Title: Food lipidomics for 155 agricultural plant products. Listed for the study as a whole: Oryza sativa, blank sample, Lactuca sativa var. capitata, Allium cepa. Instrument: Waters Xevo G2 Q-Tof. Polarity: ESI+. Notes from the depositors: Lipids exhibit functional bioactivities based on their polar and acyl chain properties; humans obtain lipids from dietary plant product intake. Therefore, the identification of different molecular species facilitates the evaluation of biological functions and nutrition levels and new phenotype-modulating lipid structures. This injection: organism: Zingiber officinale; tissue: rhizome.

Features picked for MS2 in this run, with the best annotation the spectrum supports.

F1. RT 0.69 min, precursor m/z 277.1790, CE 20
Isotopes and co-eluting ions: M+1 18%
122.0366   20
137.0600   100 C8H9O2+
138.0639   12
ID: The ion is C17H25O3+. Likely class: Phenols.
Ranked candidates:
6-Gingerol, CCCCCC(O)CC(=O)CCc1ccc(O)c(OC)c1 as [M+H-H2O]+: 0.30
shogaol, CCCCCC=CC(=O)CCc1ccc(O)c(OC)c1 as [M+H]+: 0.25
not listed: 0.45

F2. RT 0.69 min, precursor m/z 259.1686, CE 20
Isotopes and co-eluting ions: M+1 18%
103.0551   32 C8H7+
115.0541   27 C9H7+
117.0702   35 C9H9+
127.0534   26 C10H7+
128.0624   60
129.0719   86
130.0743   14
131.0500   60 C9H7O+
131.0874   11
137.0605   60 C8H9O2+
138.0641   10
145.0615   21
145.0686   16
148.0517   12
157.0655   49 C11H9O+
159.0829   11
161.0600   12 C10H9O2+
163.0773   35
177.0937   16
189.0906   100 C12H13O2+
190.0963   20
259.1674   15 C17H23O2+ precursor
ID: The ion is C17H23O2+.
Ranked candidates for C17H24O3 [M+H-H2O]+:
shogaol, CCCCCC=CC(=O)CCc1ccc(O)c(OC)c1: 0.12
not listed: 0.88

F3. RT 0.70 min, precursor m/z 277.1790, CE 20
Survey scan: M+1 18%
122.0371   18
137.0598   100 C8H9O2+
138.0634   12
ID: The ion is C17H25O3+.
Ranked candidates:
6-Gingerol, CCCCCC(O)CC(=O)CCc1ccc(O)c(OC)c1 as [M+H-H2O]+: 0.30
shogaol, CCCCCC=CC(=O)CCc1ccc(O)c(OC)c1 as [M+H]+: 0.25
not listed: 0.45

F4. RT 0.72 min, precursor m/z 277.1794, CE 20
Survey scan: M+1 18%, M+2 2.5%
122.0368   17
137.0602   100 C8H9O2+
138.0642   11
ID: The ion is C17H25O3+. Likely class: Phenols.
Ranked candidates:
6-Gingerol, CCCCCC(O)CC(=O)CCc1ccc(O)c(OC)c1 as [M+H-H2O]+: 0.30
shogaol, CCCCCC=CC(=O)CCc1ccc(O)c(OC)c1 as [M+H]+: 0.25
not listed: 0.45

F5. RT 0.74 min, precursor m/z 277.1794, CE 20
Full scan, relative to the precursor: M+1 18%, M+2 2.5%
122.0365   19
137.0602   100 C8H9O2+
138.0632   12
ID: The ion is C17H25O3+. Likely class: Phenols.
Ranked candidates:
6-Gingerol, CCCCCC(O)CC(=O)CCc1ccc(O)c(OC)c1 as [M+H-H2O]+: 0.30
shogaol, CCCCCC=CC(=O)CCc1ccc(O)c(OC)c1 as [M+H]+: 0.25
not listed: 0.45

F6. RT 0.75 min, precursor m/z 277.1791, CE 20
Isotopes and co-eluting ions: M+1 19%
122.0372   18
137.0602   100 C8H9O2+
138.0641   11
ID: The ion is C17H25O3+. Likely class: Phenols.
Ranked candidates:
6-Gingerol, CCCCCC(O)CC(=O)CCc1ccc(O)c(OC)c1 as [M+H-H2O]+: 0.30
shogaol, CCCCCC=CC(=O)CCc1ccc(O)c(OC)c1 as [M+H]+: 0.25
not listed: 0.45

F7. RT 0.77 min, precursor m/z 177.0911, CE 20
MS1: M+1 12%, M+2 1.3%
103.0509   4
107.0534   5
115.0547   100 C9H7+
116.0569   5
117.0324   23 C8H5O+
117.0702   84 C9H9+
118.0746   5
119.0527   8
122.0381   24
127.0577   6
131.0493   13 C9H7O+
133.0721   4
134.0378   7
136.0545   6
137.0611   64 C8H9O2+
138.0663   4
145.0247   4
145.0643   60 C10H9O+
146.0707   27
147.0479   4
149.0665   3
164.0487   9
ID: The ion is C11H13O2+. Possibly formed in the source.

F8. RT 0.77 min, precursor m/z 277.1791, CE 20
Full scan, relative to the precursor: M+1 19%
122.0369   16
137.0600   100 C8H9O2+
138.0638   11
ID: The ion is C17H25O3+.
Ranked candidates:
6-Gingerol, CCCCCC(O)CC(=O)CCc1ccc(O)c(OC)c1 as [M+H-H2O]+: 0.30
shogaol, CCCCCC=CC(=O)CCc1ccc(O)c(OC)c1 as [M+H]+: 0.25
not listed: 0.45

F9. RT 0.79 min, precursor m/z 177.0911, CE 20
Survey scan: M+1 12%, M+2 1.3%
115.0544   74 C9H7+
116.0552   7
116.0658   9
117.0344   14 C8H5O+
117.0710   100 C9H9+
118.0732   11
121.0622   5
122.0412   6
127.0563   14
131.0483   9 C9H7O+
136.0509   6
137.0596   61 C8H9O2+
138.0647   8
145.0323   11
145.0505   19
145.0646   63 C10H9O+
146.0378   5
146.0677   8
146.0761   20
147.0819   7
164.0393   14
177.0928   14 C11H13O2+ precursor
ID: The ion is C11H13O2+. Possibly formed in the source.

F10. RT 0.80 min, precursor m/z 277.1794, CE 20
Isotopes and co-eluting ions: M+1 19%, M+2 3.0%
122.0377   13
137.0603   100 C8H9O2+
138.0599   6
138.0668   5
ID: The ion is C17H25O3+. Likely class: Phenols.
Ranked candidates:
6-Gingerol, CCCCCC(O)CC(=O)CCc1ccc(O)c(OC)c1 as [M+H-H2O]+: 0.30
shogaol, CCCCCC=CC(=O)CCc1ccc(O)c(OC)c1 as [M+H]+: 0.25
not listed: 0.45

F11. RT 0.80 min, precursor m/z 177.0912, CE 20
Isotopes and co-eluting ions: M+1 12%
108.0643   3
115.0506   15
115.0565   40
116.0576   6
116.0644   8
117.0341   14 C8H5O+
117.0693   100 C9H9+
118.0419   2
118.0730   9
122.0365   5
127.0546   4 C10H7+
132.0556   5
134.0342   3
136.0489   4
137.0591   44 C8H9O2+
145.0301   4
145.0642   56 C10H9O+
146.0637   8
164.0482   3
ID: The ion is C11H13O2+. Possibly formed in the source.

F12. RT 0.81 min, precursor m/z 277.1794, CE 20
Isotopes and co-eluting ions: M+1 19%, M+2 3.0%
122.0364   14
137.0602   100 C8H9O2+
138.0647   11
ID: The ion is C17H25O3+. Likely class: Phenols.
Ranked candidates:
6-Gingerol, CCCCCC(O)CC(=O)CCc1ccc(O)c(OC)c1 as [M+H-H2O]+: 0.30
shogaol, CCCCCC=CC(=O)CCc1ccc(O)c(OC)c1 as [M+H]+: 0.25
not listed: 0.45

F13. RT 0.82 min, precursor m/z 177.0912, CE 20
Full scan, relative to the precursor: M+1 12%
103.0544   4
106.0458   6
107.0455   7
115.0552   56 C9H7+
116.0598   11
117.0334   24 C8H5O+
117.0700   100 C9H9+
118.0680   16
118.0754   11
119.0806   3
121.0627   5
122.0371   4
127.0554   5 C10H7+
131.0507   3
137.0601   60 C8H9O2+
138.0657   3
145.0299   6
145.0658   58 C10H9O+
146.0686   12
147.0450   2
164.0486   3
177.0904   12 C11H13O2+ precursor
ID: The ion is C11H13O2+. Possibly formed in the source.

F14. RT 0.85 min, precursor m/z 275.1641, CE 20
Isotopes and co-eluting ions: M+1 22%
115.0527   3
119.0461   2
122.0359   11
131.0515   2
133.0627   2
137.0605   100 C8H9O2+
138.0647   9
145.0640   8 C10H9O+
146.0671   3
146.0749   2
149.9917   5
151.0760   8 C9H11O2+
155.0782   2
160.0911   3
176.0805   2
177.0897   15 C11H13O2+
191.1053   3
ID: The ion is C17H23O3+.

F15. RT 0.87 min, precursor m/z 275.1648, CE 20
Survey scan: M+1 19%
107.0500   6 C7H7O+
115.0536   2
116.0681   3
117.0726   3
122.0315   3
122.0406   8
129.0700   3
137.0607   100 C8H9O2+
138.0647   6
138.0719   3
140.0595   2
145.0672   11
146.0739   5
151.0744   12 C9H11O2+
159.0806   4
160.0891   4
177.0945   21
178.0914   3
191.1086   4
ID: The ion is C17H23O3+.

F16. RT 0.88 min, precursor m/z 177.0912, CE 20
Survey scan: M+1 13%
102.0473   8
105.0308   7
105.0365   4
106.0434   11
115.0566   84
116.0517   7
116.0621   13
117.0323   31 C8H5O+
117.0390   19
117.0710   100 C9H9+
118.0365   5
118.0696   10
118.0772   4
119.0534   10
127.0598   9
131.0495   5 C9H7O+
134.0354   9
137.0599   38 C8H9O2+
145.0649   56 C10H9O+
146.0679   9
164.0480   7
177.0872   4
ID: The ion is C11H13O2+.
Ranked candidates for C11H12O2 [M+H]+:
4-buta-1,3-dienyl-2-methoxyphenol, C=CC=Cc1ccc(O)c(OC)c1: 0.11
not listed: 0.89

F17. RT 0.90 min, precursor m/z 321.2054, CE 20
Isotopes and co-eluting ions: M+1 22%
103.0545   12 C8H7+
117.0695   4
122.0375   10
131.0495   26 C9H7O+
137.0602   100 C8H9O2+
138.0641   10
145.0657   5 C10H9O+
163.0751   23 C10H11O2+
164.0800   2
177.0938   4
ID: The ion is C19H29O4+.

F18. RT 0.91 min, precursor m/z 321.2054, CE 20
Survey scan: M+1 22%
103.0546   12 C8H7+
117.0714   5 C9H9+
122.0371   11
131.0496   29 C9H7O+
132.0544   3
137.0600   100 C8H9O2+
138.0641   11
145.0660   8 C10H9O+
163.0758   24 C10H11O2+
164.0771   3
177.0921   5 C11H13O2+
ID: The ion is C19H29O4+.

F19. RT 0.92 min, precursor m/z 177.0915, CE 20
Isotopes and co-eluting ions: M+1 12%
103.0498   8
106.0437   6
112.8396   11
115.0550   53 C9H7+
116.0631   7
117.0336   63 C8H5O+
117.0696   100 C9H9+
117.0771   23
118.0421   6
118.0766   12
122.0412   13
127.0473   5
127.0583   7
134.0366   11
137.0628   53
145.0252   22
145.0641   53 C10H9O+
146.0321   8
146.0655   5
149.0557   5
149.0654   5
164.0481   6
ID: The ion is C11H13O2+.

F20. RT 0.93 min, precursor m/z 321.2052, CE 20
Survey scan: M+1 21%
103.0543   13 C8H7+
117.0698   4
122.0384   10
131.0499   26 C9H7O+
132.0540   4
137.0603   100 C8H9O2+
138.0638   12
145.0652   9 C10H9O+
163.0748   26 C10H11O2+
164.0826   4
177.0907   6 C11H13O2+
ID: The ion is C19H29O4+.

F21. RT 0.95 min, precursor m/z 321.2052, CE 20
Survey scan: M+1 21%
103.0544   12 C8H7+
117.0709   5 C9H9+
122.0373   9
131.0494   25 C9H7O+
137.0601   100 C8H9O2+
138.0641   10
145.0663   4
163.0756   24 C10H11O2+
164.0772   3
177.0912   7 C11H13O2+
ID: The ion is C19H29O4+.

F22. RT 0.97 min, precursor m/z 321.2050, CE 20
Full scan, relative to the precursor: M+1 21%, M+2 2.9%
103.0550   13 C8H7+
117.0703   5 C9H9+
122.0369   11
123.0390   2
131.0499   30 C9H7O+
132.0543   3
137.0604   100 C8H9O2+
138.0643   11
145.0651   7 C10H9O+
163.0759   25 C10H11O2+
164.0789   3
177.0916   6 C11H13O2+
ID: The ion is C19H29O4+.

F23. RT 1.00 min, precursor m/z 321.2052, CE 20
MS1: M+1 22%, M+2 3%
103.0549   12 C8H7+
117.0706   5 C9H9+
122.0369   13
131.0504   25 C9H7O+
132.0530   4
137.0603   100 C8H9O2+
138.0635   10
145.0635   4
145.0704   3
163.0760   24 C10H11O2+
164.0796   2
177.0938   6
ID: The ion is C19H29O4+.

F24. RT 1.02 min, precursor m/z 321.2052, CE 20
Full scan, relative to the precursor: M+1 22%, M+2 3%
103.0541   13 C8H7+
117.0704   6 C9H9+
122.0351   10
131.0497   29 C9H7O+
132.0516   2
137.0602   100 C8H9O2+
138.0631   13
145.0638   5 C10H9O+
145.0700   3
163.0753   21 C10H11O2+
164.0807   3
177.0929   6
ID: The ion is C19H29O4+.

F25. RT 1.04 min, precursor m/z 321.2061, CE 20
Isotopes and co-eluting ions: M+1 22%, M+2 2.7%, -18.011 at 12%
103.0541   9 C8H7+
117.0690   6 C9H9+
122.0376   9
131.0494   25 C9H7O+
132.0532   2
137.0595   100 C8H9O2+
138.0646   12
145.0644   5 C10H9O+
163.0687   14
163.0769   18 C10H11O2+
164.0719   3
164.0808   3
177.0948   5
ID: The ion is C19H29O4+.
